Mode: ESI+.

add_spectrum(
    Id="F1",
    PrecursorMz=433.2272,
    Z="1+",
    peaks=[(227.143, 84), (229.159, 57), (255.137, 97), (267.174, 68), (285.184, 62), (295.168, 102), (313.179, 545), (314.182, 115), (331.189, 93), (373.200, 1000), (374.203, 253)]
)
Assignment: C24H33O7+; most likely C24H32O7 as [M+H]+. No structure assigned. RT 4.6 min.
Peak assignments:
- 227.143 = C16H19O+
- 229.159 = C16H21O+
- 255.137 = C17H19O2+
- 267.174 = C19H23O+
- 285.184 = C19H25O2+
- 331.189 = C20H27O4+
- 373.200 = C22H29O5+

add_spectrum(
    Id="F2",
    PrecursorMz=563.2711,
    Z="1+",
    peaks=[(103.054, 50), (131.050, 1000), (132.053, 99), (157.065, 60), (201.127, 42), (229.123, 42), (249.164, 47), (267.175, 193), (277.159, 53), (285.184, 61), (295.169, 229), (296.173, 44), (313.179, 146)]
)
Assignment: Ion formula C33H39O8+; adduct and structure open. RT 4.7 min.
Peak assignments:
- 103.054 = C8H7+
- 131.050 = C9H7O+
- 157.065 = C11H9O+
- 201.127 = C14H17O+
- 229.123 = C15H17O2+
- 249.164 = C19H21+
- 267.175 = C19H23O+
- 277.159 = C20H21O+
- 285.184 = C19H25O2+

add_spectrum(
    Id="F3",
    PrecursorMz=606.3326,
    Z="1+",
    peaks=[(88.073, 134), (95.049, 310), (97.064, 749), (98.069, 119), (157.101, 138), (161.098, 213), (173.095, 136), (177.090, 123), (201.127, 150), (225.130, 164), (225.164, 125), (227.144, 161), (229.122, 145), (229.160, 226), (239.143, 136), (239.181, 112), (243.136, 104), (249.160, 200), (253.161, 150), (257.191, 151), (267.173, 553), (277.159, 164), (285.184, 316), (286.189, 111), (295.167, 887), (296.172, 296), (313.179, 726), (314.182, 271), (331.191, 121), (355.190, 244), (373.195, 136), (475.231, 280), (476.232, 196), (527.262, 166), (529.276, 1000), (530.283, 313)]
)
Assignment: Ion formula C32H48NO10+; adduct and structure open. Class: Prenol lipids. RT 5.2 min.
Peak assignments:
- 95.049 = C6H7O+
- 97.064 = C6H9O+
- 157.101 = C12H13+
- 173.095 = C12H13O+
- 177.090 = C11H13O2+
- 201.127 = C14H17O+
- 225.164 = C17H21+
- 227.144 = C16H19O+
- 229.122 = C15H17O2+
- 229.160 = C16H21O+
- 239.143 = C17H19O+
- 239.181 = C18H23+
- 243.136 = C16H19O2+
- 253.161 = C11H25O6+
- 257.191 = C18H25O+
- 267.173 = C19H23O+
- 277.159 = C20H21O+
- 285.184 = C19H25O2+
- 331.191 = C20H27O4+
- 355.190 = C22H27O4+
- 475.231 = C26H35O8+
- 476.232 = C25H34NO8+
- 527.262 = C30H39O8+
- 529.276 = C30H41O8+

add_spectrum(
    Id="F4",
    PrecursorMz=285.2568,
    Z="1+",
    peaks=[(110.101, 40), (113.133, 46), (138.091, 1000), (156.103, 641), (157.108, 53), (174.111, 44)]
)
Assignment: C16H33N2O2+; most likely C16H29NO2 as [M+NH4]+. No structure assigned. RT 5.7 min.
Peak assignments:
- 113.133 = C8H17+
- 138.091 = C8H12NO+
- 156.103 = C8H14NO2+
Structure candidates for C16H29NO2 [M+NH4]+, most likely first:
- CCCCCCCCOC(=O)CCCCCCC#N (in silico) 0.15
- CCCCC(CC)COC(=O)CCCCCCC#N (in silico) 0.05
- not listed 0.80

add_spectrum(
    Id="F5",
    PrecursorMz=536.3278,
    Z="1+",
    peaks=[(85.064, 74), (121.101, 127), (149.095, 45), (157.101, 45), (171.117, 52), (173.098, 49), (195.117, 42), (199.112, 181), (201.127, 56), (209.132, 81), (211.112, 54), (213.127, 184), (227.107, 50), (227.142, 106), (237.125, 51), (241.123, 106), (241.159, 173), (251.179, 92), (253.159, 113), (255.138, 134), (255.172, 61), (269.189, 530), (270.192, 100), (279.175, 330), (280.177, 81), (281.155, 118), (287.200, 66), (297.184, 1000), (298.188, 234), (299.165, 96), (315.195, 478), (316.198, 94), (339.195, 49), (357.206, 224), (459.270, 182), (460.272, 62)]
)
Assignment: C29H46NO8+; most likely C29H42O8 as [M+NH4]+. No structure assigned. Class: Prenol lipids. RT 5.8 min.
Peak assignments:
- 85.064 = C5H9O+
- 121.101 = C9H13+
- 149.095 = C10H13O+
- 157.101 = C12H13+
- 171.117 = C13H15+
- 195.117 = C15H15+
- 199.112 = C14H15O+
- 201.127 = C14H17O+
- 209.132 = C16H17+
- 211.112 = C15H15O+
- 213.127 = C15H17O+
- 227.107 = C15H15O2+
- 227.142 = C16H19O+
- 237.125 = C17H17O+
- 241.123 = C16H17O2+
- 241.159 = C17H21O+
- 251.179 = C19H23+
- 253.159 = C18H21O+
- 255.138 = C17H19O2+
- 255.172 = C18H23O+
- 269.189 = C19H25O+
- 279.175 = C20H23O+
- 281.155 = C19H21O2+
- 287.200 = C19H27O2+
- 297.184 = C20H25O2+
- 299.165 = C19H23O3+
- 315.195 = C20H27O3+
- 357.206 = C22H29O4+
- 459.270 = C27H39O6+

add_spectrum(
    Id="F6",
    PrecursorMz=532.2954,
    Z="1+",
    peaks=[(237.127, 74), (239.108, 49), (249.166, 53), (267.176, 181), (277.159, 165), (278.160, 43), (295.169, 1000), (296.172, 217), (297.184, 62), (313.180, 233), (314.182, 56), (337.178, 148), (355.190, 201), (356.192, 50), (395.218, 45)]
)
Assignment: C29H42NO8+; most likely C29H38O8 as [M+NH4]+. No structure assigned. Class: Prenol lipids. RT 5.9 min.
Peak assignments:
- 237.127 = C17H17O+
- 239.108 = C16H15O2+
- 249.166 = C19H21+
- 267.176 = C19H23O+
- 277.159 = C20H21O+
- 297.184 = C20H25O2+
- 337.178 = C22H25O3+
- 355.190 = C22H27O4+
- 395.218 = C25H31O4+

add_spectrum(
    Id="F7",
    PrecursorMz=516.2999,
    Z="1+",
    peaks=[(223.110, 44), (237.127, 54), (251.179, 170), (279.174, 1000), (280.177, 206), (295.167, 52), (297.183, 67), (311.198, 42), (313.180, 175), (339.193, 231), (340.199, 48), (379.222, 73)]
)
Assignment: C29H42NO7+; most likely C29H38O7 as [M+NH4]+. No structure assigned. Class: Prenol lipids. RT 6.1 min.
Peak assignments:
- 223.110 = C16H15O+
- 237.127 = C17H17O+
- 251.179 = C19H23+
- 279.174 = C20H23O+
- 297.183 = C20H25O2+
- 311.198 = C21H27O2+
- 339.193 = C22H27O3+
- 379.222 = C25H31O3+

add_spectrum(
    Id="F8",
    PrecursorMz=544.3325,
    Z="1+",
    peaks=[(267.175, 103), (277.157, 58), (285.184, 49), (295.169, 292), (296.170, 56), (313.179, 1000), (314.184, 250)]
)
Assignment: C31H46NO7+; most likely C31H42O7 as [M+NH4]+. No structure assigned. Class: Prenol lipids. RT 6.8 min.
Peak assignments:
- 267.175 = C19H23O+
- 277.157 = C20H21O+
- 285.184 = C19H25O2+

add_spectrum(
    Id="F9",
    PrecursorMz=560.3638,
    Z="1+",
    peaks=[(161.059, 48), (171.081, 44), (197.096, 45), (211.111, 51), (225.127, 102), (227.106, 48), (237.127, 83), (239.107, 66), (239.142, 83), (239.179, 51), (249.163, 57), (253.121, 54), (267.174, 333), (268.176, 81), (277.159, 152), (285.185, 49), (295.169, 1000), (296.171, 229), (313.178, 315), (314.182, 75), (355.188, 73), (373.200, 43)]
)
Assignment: C32H50NO7+; most likely C32H46O7 as [M+NH4]+. No structure assigned. Class: Prenol lipids. RT 7.2 min.
Peak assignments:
- 161.059 = C10H9O2+
- 171.081 = C12H11O+
- 197.096 = C14H13O+
- 211.111 = C15H15O+
- 225.127 = C16H17O+
- 227.106 = C15H15O2+
- 237.127 = C17H17O+
- 239.107 = C16H15O2+
- 239.142 = C17H19O+
- 239.179 = C18H23+
- 249.163 = C19H21+
- 253.121 = C17H17O2+
- 267.174 = C19H23O+
- 277.159 = C20H21O+
- 285.185 = C19H25O2+
- 355.188 = C22H27O4+
- 373.200 = C22H29O5+

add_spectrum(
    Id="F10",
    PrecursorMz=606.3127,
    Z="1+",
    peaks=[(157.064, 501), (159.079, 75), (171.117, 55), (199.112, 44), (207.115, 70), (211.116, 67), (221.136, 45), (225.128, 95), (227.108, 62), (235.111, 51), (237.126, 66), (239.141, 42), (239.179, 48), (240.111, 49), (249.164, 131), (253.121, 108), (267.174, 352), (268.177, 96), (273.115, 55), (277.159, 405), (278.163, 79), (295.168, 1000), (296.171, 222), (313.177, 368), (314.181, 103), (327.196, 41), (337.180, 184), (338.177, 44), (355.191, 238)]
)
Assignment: C35H44NO8+; most likely C35H40O8 as [M+NH4]+. No structure assigned. RT 7.5 min.
Peak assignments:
- 157.064 = C11H9O+
- 159.079 = C11H11O+
- 171.117 = C13H15+
- 199.112 = C14H15O+
- 207.115 = C16H15+
- 211.116 = C8H19O6+
- 225.128 = C16H17O+
- 227.108 = C15H15O2+
- 235.111 = C17H15O+
- 237.126 = C17H17O+
- 239.141 = C17H19O+
- 239.179 = C18H23+
- 249.164 = C19H21+
- 253.121 = C17H17O2+
- 267.174 = C19H23O+
- 277.159 = C20H21O+
- 327.196 = C21H27O3+
- 337.180 = C22H25O3+
- 355.191 = C22H27O4+

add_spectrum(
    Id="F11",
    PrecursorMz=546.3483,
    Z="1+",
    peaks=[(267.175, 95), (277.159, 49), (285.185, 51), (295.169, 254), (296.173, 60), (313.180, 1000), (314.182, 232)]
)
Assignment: C31H48NO7+; most likely C31H44O7 as [M+NH4]+. No structure assigned. Class: Prenol lipids. RT 7.8 min.
Peak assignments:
- 267.175 = C19H23O+
- 277.159 = C20H21O+
- 285.185 = C19H25O2+

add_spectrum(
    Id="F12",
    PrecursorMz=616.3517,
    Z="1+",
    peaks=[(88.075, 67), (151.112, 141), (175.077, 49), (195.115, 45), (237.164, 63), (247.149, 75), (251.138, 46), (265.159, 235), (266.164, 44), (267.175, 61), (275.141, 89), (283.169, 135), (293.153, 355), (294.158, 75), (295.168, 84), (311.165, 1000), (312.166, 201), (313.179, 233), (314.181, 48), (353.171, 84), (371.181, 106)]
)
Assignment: C34H50NO9+; most likely C34H46O9 as [M+NH4]+. No structure assigned. Class: Prenol lipids. RT 7.9 min.
Peak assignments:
- 151.112 = C10H15O+
- 195.115 = C15H15+
- 237.164 = C18H21+
- 247.149 = C19H19+
- 265.159 = C19H21O+
- 267.175 = C19H23O+
- 275.141 = C20H19O+
- 283.169 = C19H23O2+
- 293.153 = C20H21O2+
- 311.165 = C20H23O3+
- 353.171 = C22H25O4+
- 371.181 = C22H27O5+

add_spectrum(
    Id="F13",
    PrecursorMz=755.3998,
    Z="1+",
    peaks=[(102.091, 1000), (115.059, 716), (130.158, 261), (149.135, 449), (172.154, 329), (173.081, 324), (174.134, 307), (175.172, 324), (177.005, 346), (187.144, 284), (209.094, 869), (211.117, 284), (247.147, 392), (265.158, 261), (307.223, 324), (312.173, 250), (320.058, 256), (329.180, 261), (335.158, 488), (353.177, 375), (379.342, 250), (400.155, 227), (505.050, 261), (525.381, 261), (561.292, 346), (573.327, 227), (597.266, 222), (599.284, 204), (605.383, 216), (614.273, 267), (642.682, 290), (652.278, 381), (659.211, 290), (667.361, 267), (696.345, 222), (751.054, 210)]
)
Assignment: Formula only (level 4): C41H51FN8O5, [M+H]+. RT 8.1 min.
Peak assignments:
- 102.091 = C5H12NO+
- 130.158 = C8H20N+
- 149.135 = C8H18FO+
- 172.154 = C7H18N5+
- 174.134 = C6H16N5O+
- 187.144 = C9H19N2O2+

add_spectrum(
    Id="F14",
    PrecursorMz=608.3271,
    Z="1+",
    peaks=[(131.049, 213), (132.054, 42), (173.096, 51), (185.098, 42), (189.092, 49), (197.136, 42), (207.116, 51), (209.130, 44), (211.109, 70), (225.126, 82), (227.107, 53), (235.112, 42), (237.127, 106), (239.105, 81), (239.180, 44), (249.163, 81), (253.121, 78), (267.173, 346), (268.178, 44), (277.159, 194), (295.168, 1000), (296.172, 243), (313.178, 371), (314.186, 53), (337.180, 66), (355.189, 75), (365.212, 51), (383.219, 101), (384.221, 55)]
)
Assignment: C35H46NO8+; most likely C35H42O8 as [M+NH4]+. No structure assigned. Class: Prenol lipids. RT 8.2 min.
Peak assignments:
- 131.049 = C9H7O+
- 173.096 = C12H13O+
- 185.098 = C13H13O+
- 189.092 = C12H13O2+
- 207.116 = C16H15+
- 209.130 = C16H17+
- 211.109 = C15H15O+
- 225.126 = C16H17O+
- 227.107 = C15H15O2+
- 235.112 = C17H15O+
- 237.127 = C17H17O+
- 239.105 = C16H15O2+
- 239.180 = C18H23+
- 249.163 = C19H21+
- 253.121 = C17H17O2+
- 267.173 = C19H23O+
- 277.159 = C20H21O+
- 337.180 = C22H25O3+
- 355.189 = C22H27O4+
- 383.219 = C24H31O4+

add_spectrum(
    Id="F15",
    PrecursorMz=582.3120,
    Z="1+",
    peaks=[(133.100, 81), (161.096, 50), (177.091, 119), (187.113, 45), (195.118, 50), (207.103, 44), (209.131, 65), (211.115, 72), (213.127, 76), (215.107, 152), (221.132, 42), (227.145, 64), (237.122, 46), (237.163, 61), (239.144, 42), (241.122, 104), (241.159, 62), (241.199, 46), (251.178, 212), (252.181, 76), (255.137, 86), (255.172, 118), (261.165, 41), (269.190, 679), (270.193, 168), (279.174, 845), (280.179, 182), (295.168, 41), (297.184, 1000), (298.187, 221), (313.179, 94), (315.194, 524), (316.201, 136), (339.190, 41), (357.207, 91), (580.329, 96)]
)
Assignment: C33H44NO8+; most likely C33H40O8 as [M+NH4]+. No structure assigned. Class: Prenol lipids. RT 8.3 min.
Peak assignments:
- 133.100 = C10H13+
- 161.096 = C11H13O+
- 177.091 = C11H13O2+
- 187.113 = C13H15O+
- 195.118 = C15H15+
- 207.103 = C12H15O3+
- 209.131 = C16H17+
- 211.115 = C8H19O6+
- 213.127 = C15H17O+
- 215.107 = C14H15O2+
- 221.132 = C17H17+
- 227.145 = C16H19O+
- 237.163 = C18H21+
- 239.144 = C17H19O+
- 241.122 = C16H17O2+
- 241.159 = C17H21O+
- 251.178 = C19H23+
- 255.137 = C17H19O2+
- 255.172 = C18H23O+
- 261.165 = C20H21+
- 269.190 = C19H25O+
- 279.174 = C20H23O+
- 297.184 = C20H25O2+
- 315.194 = C20H27O3+
- 357.207 = C22H29O4+

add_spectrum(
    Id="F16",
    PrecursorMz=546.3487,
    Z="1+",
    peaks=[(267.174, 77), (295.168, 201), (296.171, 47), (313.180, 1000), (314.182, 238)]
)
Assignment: C31H48NO7+; most likely C31H44O7 as [M+NH4]+. No structure assigned. Class: Prenol lipids. RT 8.4 min.
Peak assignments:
- 267.174 = C19H23O+

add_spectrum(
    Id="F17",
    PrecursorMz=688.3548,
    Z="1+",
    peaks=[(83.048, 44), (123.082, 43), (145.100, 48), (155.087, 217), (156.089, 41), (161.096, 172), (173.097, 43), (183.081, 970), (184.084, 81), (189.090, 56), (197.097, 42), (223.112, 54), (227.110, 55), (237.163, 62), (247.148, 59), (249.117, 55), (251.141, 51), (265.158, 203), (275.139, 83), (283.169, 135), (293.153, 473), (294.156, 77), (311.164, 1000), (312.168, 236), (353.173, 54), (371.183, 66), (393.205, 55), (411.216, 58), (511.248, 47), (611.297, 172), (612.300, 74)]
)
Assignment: C40H50NO9+; most likely C40H46O9 as [M+NH4]+. No structure assigned. Class: Prenol lipids. RT 8.5 min.
Peak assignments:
- 83.048 = C5H7O+
- 123.082 = C8H11O+
- 145.100 = C11H13+
- 155.087 = C12H11+
- 161.096 = C11H13O+
- 173.097 = C12H13O+
- 183.081 = C13H11O+
- 189.090 = C12H13O2+
- 197.097 = C14H13O+
- 223.112 = C16H15O+
- 227.110 = C8H19O7+
- 237.163 = C18H21+
- 247.148 = C19H19+
- 251.141 = C18H19O+
- 265.158 = C19H21O+
- 283.169 = C19H23O2+
- 293.153 = C20H21O2+
- 311.164 = C20H23O3+
- 353.173 = C22H25O4+
- 393.205 = C25H29O4+
- 411.216 = C25H31O5+
- 511.248 = C33H35O5+
- 611.297 = C38H43O7+

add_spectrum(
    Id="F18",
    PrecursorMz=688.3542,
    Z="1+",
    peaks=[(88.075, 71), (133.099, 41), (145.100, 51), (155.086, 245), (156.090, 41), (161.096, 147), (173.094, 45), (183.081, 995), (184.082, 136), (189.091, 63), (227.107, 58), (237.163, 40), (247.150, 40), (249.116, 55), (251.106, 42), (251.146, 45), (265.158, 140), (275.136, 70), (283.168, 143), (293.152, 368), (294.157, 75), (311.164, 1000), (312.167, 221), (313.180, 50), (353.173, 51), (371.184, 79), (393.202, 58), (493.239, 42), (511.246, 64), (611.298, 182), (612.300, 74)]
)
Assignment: C40H50NO9+; most likely C40H46O9 as [M+NH4]+. No structure assigned. Class: Prenol lipids. RT 8.9 min.
Peak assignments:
- 133.099 = C10H13+
- 145.100 = C11H13+
- 155.086 = C12H11+
- 161.096 = C11H13O+
- 173.094 = C12H13O+
- 183.081 = C13H11O+
- 189.091 = C12H13O2+
- 227.107 = C15H15O2+
- 237.163 = C18H21+
- 247.150 = C19H19+
- 251.106 = C17H15O2+
- 251.146 = C11H23O6+
- 265.158 = C19H21O+
- 283.168 = C19H23O2+
- 293.152 = C20H21O2+
- 311.164 = C20H23O3+
- 353.173 = C22H25O4+
- 371.184 = C22H27O5+
- 393.202 = C25H29O4+
- 511.246 = C33H35O5+
- 611.298 = C38H43O7+

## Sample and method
Organism: Euphorbia abdelkuri
Mass spectrometer: Maxis II q-TOF
Preparation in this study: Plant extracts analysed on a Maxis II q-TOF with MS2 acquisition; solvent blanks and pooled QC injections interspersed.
Study: Various plant parts
MassIVE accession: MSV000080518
